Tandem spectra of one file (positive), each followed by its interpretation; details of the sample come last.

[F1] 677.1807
strong (>30%): 350.081 174.050 [C8H9NNaO2+]
medium (5-30%): 351.085
weak (<5%): 175.053
Annotation: Ion formula C28H34N2NaO16+; adduct and structure open. Class: Organooxygen compounds. tR 0.4 min.

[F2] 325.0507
strong (>30%): 162.021 [C5H8NO3S+]
medium (5-30%): 116.015 [C4H6NOS+] 122.025 [C3H8NO2S+] 120.994 [C3H5O3S+] 164.035 120.009 [C3H6NO2S+] 177.998 [C5H8NO2S2+]
weak (<5%): 163.025 152.069
Annotation: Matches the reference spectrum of N,N'-Diacetyl-L-cystine. Formula C10H16N2O6S2, ion [M+H]+, structure CC(=O)NC(CSSCC(NC(C)=O)C(=O)O)C(=O)O. (Carboxylic acids and derivatives). tR 0.6 min.

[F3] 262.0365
strong (>30%): 108.043 [C6H6NO+]
medium (5-30%): 182.078 [C9H12NO3+ (SO3 lost)] 140.065 139.062 109.045
Annotation: Ion C9H12NO6S+, likely [M+H]+ of C9H11NO6S; structure open. Class: Organic sulfuric acids and derivatives. tR 0.6 min.
Ranked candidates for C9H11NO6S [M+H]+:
- (4-acetamido-2-methoxyphenyl) hydrogen sulfate, COc1cc(NC(C)=O)ccc1OS(=O)(=O)O, p=44%
- COc1ccc(NC(C)=O)cc1OS(=O)(=O)O (in silico), p=8%
- not listed, p=48%

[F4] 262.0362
strong (>30%): 108.043 [C6H6NO+]
medium (5-30%): 182.079 [C9H12NO3+ (SO3 lost)] 140.068 [C7H10NO2+] 80.051 125.048 121.049 109.045 139.064
weak (<5%): 159.046 138.058
Annotation: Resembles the [M+H]+ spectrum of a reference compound (CC(=O)Nc1ccc(OS(=O)(=O)O)cc1O, m/z 248.0223); the precursor differs by +CH2. That gives C9H11NO6S ([M+H]+). Treat the relationship as a lead only. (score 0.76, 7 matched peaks). tR 0.7 min.

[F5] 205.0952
strong (>30%): 118.064 [C8H8N+ (C3H5NO2 lost)] 146.059 [C9H8NO+ (C2H5NO lost)] 143.071 144.080 [C10H10N+ (CH3NO2 lost)] 132.080 [C9H10N+ (C2H3NO2 lost)]
medium (5-30%): 142.065 [C10H8N+ (CH5NO2 lost)] 115.054 [C9H7+ (C2H6N2O2 lost)] 119.069 130.063 [C9H8N+ indolylmethyl (quinolinium)] 170.058 [C11H8NO+ (H2O + NH3 lost)] 117.058 159.089 [C10H11N2+ tryptophan immonium] 188.066 160.076 145.085 116.052 133.080 91.053 [C7H7+]
Annotation: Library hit: Tryptophan; C11H12N2O2; [M+H]+; NC(Cc1c[nH]c2ccccc12)C(=O)O. Class: Organoheterocyclic compounds > Indoles and derivatives. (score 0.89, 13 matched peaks). tR 0.8 min.

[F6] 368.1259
strong (>30%): 106.063 [C7H8N+] 160.041 [C6H10NO2S+] 189.067 128.051 [C6H10NS+] 174.057 [C7H12NO2S+] 147.089 [C9H11N2+] 114.036 [C5H8NS+] 216.083 [C13H14NS+] 175.085 [C10H11N2O+]
medium (5-30%): 307.109 [C15H19N2O3S+ (CH3NO2 lost)] 132.078 227.114 262.092 146.061 [C6H12NOS+] 279.114 [C14H19N2O2S+ (C2H3NO3 lost)] 164.070 [C9H10NO2+] 261.103 [C14H17N2OS+] 158.060 [C10H8NO+]
Annotation: Ion C16H22N3O5S+, likely [M+H]+ of C16H21N3O5S; structure open. Class: Carboxylic acids and derivatives. tR 1.0 min.
Ranked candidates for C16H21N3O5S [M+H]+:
- CC1(C)SC(C(NC(=O)C(N)c2ccccc2)C(=O)O)NC1C(=O)O, p=48%
- not listed, p=52%

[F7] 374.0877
strong (>30%): 198.057 [C9H12NO2S+] 156.047 [C7H10NOS+] 108.043 [C6H6NO+]
medium (5-30%): 109.051 157.050 151.060 [C5H11O5+] 199.059 158.046 [C6H8NO4+]
weak (<5%): 200.058 [C5H14NO5S+] 150.055
Annotation: Ion C15H20NO8S+, likely [M+H]+ of C15H19NO8S; structure open. Class: Organooxygen compounds. tR 1.1 min.
Ranked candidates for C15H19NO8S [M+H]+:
- CSc1cc(NC(C)=O)ccc1OC1OC(C(=O)O)C(O)C(O)C1O, p=45%
- CSc1cc(OC2OC(C(=O)O)C(O)C(O)C2O)ccc1NC(C)=O (in silico), p=3%
- not listed, p=52%

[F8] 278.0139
strong (>30%): 108.043 [C6H6NO+] 109.050 [C3H9O4+] 156.046 [C7H10NOS+]
medium (5-30%): 141.024 198.055 [C9H12NO2S+ (SO3 lost)] 155.036
weak (<5%): 157.057 140.015 [C6H6NOS+] 128.055
Annotation: Ion C9H12NO5S2+, likely [M+H]+ of C9H11NO5S2; structure open. Class: Organic sulfuric acids and derivatives. tR 1.2 min.
Ranked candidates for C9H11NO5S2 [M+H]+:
- 3-(methylthio)acetaminophen sulfate, CSc1cc(NC(C)=O)ccc1OS(=O)(=O)O, p=40%
- not listed, p=60%

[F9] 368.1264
strong (>30%): 160.041 [C6H10NO2S+] 106.064 [C7H8N+] 189.068 174.057 [C7H12NO2S+] 128.051 [C6H10NS+] 147.090 [C9H11N2+] 216.083 175.085 [C10H11N2O+] 114.036 [C5H8NS+]
medium (5-30%): 132.079 [C9H10N+] 227.117 307.110 [C15H19N2O3S+ (CH3NO2 lost)] 262.089 [C14H16NO2S+] 134.059 [C8H8NO+] 164.069 [C9H10NO2+] 261.105 [C14H17N2OS+] 130.064 [C9H8N+] 158.059 [C10H8NO+]
Annotation: Ion C16H22N3O5S+, likely [M+H]+ of C16H21N3O5S; structure open. Class: Carboxylic acids and derivatives. tR 1.3 min.
Ranked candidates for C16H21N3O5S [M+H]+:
- CC1(C)SC(C(NC(=O)C(N)c2ccccc2)C(=O)O)NC1C(=O)O, p=48%
- not listed, p=52%

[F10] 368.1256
strong (>30%): 160.042 [C6H10NO2S+] 106.064 [C7H8N+] 189.068 174.058 [C7H12NO2S+] 128.051 [C6H10NS+] 147.090 [C9H11N2+] 216.083 114.036 [C5H8NS+] 175.085 [C10H11N2O+]
medium (5-30%): 307.110 [C15H19N2O3S+ (CH3NO2 lost)] 227.117 [C14H15N2O+] 132.079 [C9H10N+] 262.090 [C14H16NO2S+] 134.059 [C8H8NO+] 164.068 [C9H10NO2+] 261.106 [C14H17N2OS+] 130.065 [C9H8N+] 146.060 [C9H8NO+]
Annotation: Ion C16H22N3O5S+, likely [M+H]+ of C16H21N3O5S; structure open. Class: Carboxylic acids and derivatives. tR 1.3 min.
Ranked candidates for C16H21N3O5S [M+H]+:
- CC1(C)SC(C(NC(=O)C(N)c2ccccc2)C(=O)O)NC1C(=O)O, p=48%
- not listed, p=52%

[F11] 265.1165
strong (>30%): 130.048 [C5H8NO3+] 91.053 [C7H7+ benzyl/tropylium]
medium (5-30%): 84.044 [C4H6NO+] 136.073 [C8H10NO+] 129.064 [C5H9N2O2+] 131.053 85.047
weak (<5%): 101.071 [C4H9N2O+] 92.057
Annotation: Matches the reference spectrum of Phenylacetylglutamine. Formula C13H16N2O4, ion [M+H]+, structure NC(=O)CCC(NC(=O)Cc1ccccc1)C(=O)O. Belongs to Organic acids and derivatives / Carboxylic acids and derivatives. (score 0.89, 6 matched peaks). tR 1.5 min.

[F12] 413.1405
strong (>30%): 136.060 162.039
medium (5-30%): 281.094 [C9H17N2O8+] 163.042 137.061
weak (<5%): 106.065
Annotation: N6-Threonylcarbamoyladenosine, C15H20N6O8, [M+H]+, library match (level 2). SMILES CC(O)C(NC(=O)Nc1ncnc2c1ncn2C1OC(CO)C(O)C1O)C(=O)O. Compound class: Nucleosides, nucleotides, and analogues > Purine nucleosides. tR 2.0 min.

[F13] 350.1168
strong (>30%): 106.064 [C7H8N+]
medium (5-30%): 160.040 [C6H10NO2S+] 192.046 [C10H10NOS+] 114.036 [C5H8NS+] 146.057 164.052 [C9H10NS+] 114.000 [C4H4NOS+] 165.064 [C8H9N2O2+] 118.063 [C8H8N+] 147.022 137.069 [C7H9N2O+] 174.053 [C10H8NO2+] 162.033 193.058 [C9H9N2O3+] 158.057 142.028
weak (<5%): 121.075 287.080
Annotation: Formula C16H19N3O4S, ion [M+H]+. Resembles Ampicillin (c1ccccc1C(N)C(=O)NC1C(=O)N2C1SC(C)(C)C2C(=O)O) but not peak for peak; possibly an isomer. Belongs to Lactams. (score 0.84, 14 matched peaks). tR 2.4 min.

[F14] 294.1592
strong (>30%): 170.095 [C12H12N+] 184.110 [C13H14N+]
medium (5-30%): 212.109 294.159 [C18H20N3O+ (precursor)] 171.098 171.074 182.094 [C13H12N+] 185.114 169.087
weak (<5%): 168.079 [C12H10N+] 167.070
Annotation: Level 2: ondansetron | C18H19N3O | [M+H]+ | Cc1nccn1CC1CCc2c(c3ccccc3n2C)C1=O. (Indoles and derivatives). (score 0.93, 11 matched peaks). tR 3.5 min.

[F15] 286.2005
strong (>30%): 217.049 85.027 [C4H5O2+] 199.037 286.203 [C15H28NO4+ (precursor)] 144.100 [C7H14NO2+]
medium (5-30%): 143.080 132.079 [C9H10N+] 227.124 [C12H19O4+ (C3H9N lost)] 117.056 181.027 189.052 200.041 106.063 [C7H8N+] 159.073 160.039 226.039 207.064 147.093
Annotation: Level 3: CAR 8:1 | C15H27NO4 | [M+H]+. tR 3.6 min.

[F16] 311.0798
strong (>30%): 156.075 [C6H10N3O2+] 108.043 [C6H6NO+] 156.010 [C6H6NO2S+]
medium (5-30%): 154.060 [C6H8N3O2+] 311.080 [C12H15N4O4S+ (precursor)] 173.056 [C6H9N2O4+] 245.102 [C12H13N4O2+ (H2O2S lost)] 218.022 [C6H8N3O4S+ (C6H7N lost)] 155.067 92.048 [C6H6N+] 157.078 141.052 230.079
Annotation: Ion formula C12H15N4O4S+; adduct and structure open. Class: Benzene and substituted derivatives. tR 3.8 min.

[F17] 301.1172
strong (>30%): 241.096 [C14H13N2O2+ (C2H4O2 lost)] 226.072 213.100 [C13H13N2O+ (C3H4O3 lost)] 180.101 [C10H14NO2+] 212.094
medium (5-30%): 240.087 255.111 [C15H15N2O2+ (CH2O2 lost)] 198.078 227.118 [C14H15N2O+ (C2H2O3 lost)] 225.066 [C13H9N2O2+ (C3H8O2 lost)] 227.077 242.101 207.067 229.094 [C13H13N2O2+ (C3H4O2 lost)] 197.070 [C12H9N2O+] 211.089 199.119 283.106 [C16H15N2O3+ (H2O lost)]
Annotation: Ion formula C16H17N2O4+; adduct and structure open. tR 3.8 min.

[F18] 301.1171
strong (>30%): 241.096 [C14H13N2O2+ (C2H4O2 lost)] 226.072 213.100 [C13H13N2O+ (C3H4O3 lost)] 212.095 198.078 240.088
medium (5-30%): 227.118 [C14H15N2O+ (C2H2O3 lost)] 225.064 [C13H9N2O2+ (C3H8O2 lost)] 255.113 [C15H15N2O2+ (CH2O2 lost)] 197.071 [C12H9N2O+] 211.089 227.077 180.101 [C10H14NO2+] 242.100 185.107 [C12H13N2+] 229.097 [C13H13N2O2+ (C3H4O2 lost)] 199.083 239.081 [C14H11N2O2+ (C2H6O2 lost)]
Annotation: Ion formula C16H17N2O4+; adduct and structure open. tR 3.8 min.

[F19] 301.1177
strong (>30%): 241.096 [C14H13N2O2+ (C2H4O2 lost)] 213.101 [C13H13N2O+ (C3H4O3 lost)] 180.101 [C10H14NO2+] 255.111 [C15H15N2O2+ (CH2O2 lost)] 227.114 212.099 240.087 226.072
medium (5-30%): 198.082 211.086 [C13H11N2O+ (C3H6O3 lost)] 185.106 [C12H13N2+] 225.066 [C13H9N2O2+ (C3H8O2 lost)] 225.104 227.077 197.077 [C10H13O4+] 210.091 [C14H12NO+ (C2H5NO3 lost)] 283.106 [C16H15N2O3+ (H2O lost)] 239.083
Annotation: Ion C16H17N2O4+, likely [M+H]+ of C16H16N2O4; structure open. tR 3.9 min.

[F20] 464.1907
strong (>30%): 203.070 [C12H11O3+] 180.101 [C10H14NO2+] 288.157 [C17H22NO3+]
medium (5-30%): 137.058 [C8H9O2+] 289.162 303.171 [C22H23O+] 124.075 [C7H10NO+] 204.077 181.106
weak (<5%): 152.108 171.046
Annotation: Ion C23H30NO9+, likely [M+H]+ of C23H29NO9; structure open. Class: Organooxygen compounds. tR 4.0 min.
Ranked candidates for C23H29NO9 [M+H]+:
- COc1cc(C=CC=CC(=O)N2CCCCC2)ccc1OC1OC(C(=O)O)C(O)C(O)C1O (in silico), p=22%
- not listed, p=78%

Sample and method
Organism or sample type: Homo sapiens
Mass spectrometer: maXis
Material: plasma
Title: S aureus infection biomarkers
Keywords: GNPS, Metabolomics, plasma, human
Repository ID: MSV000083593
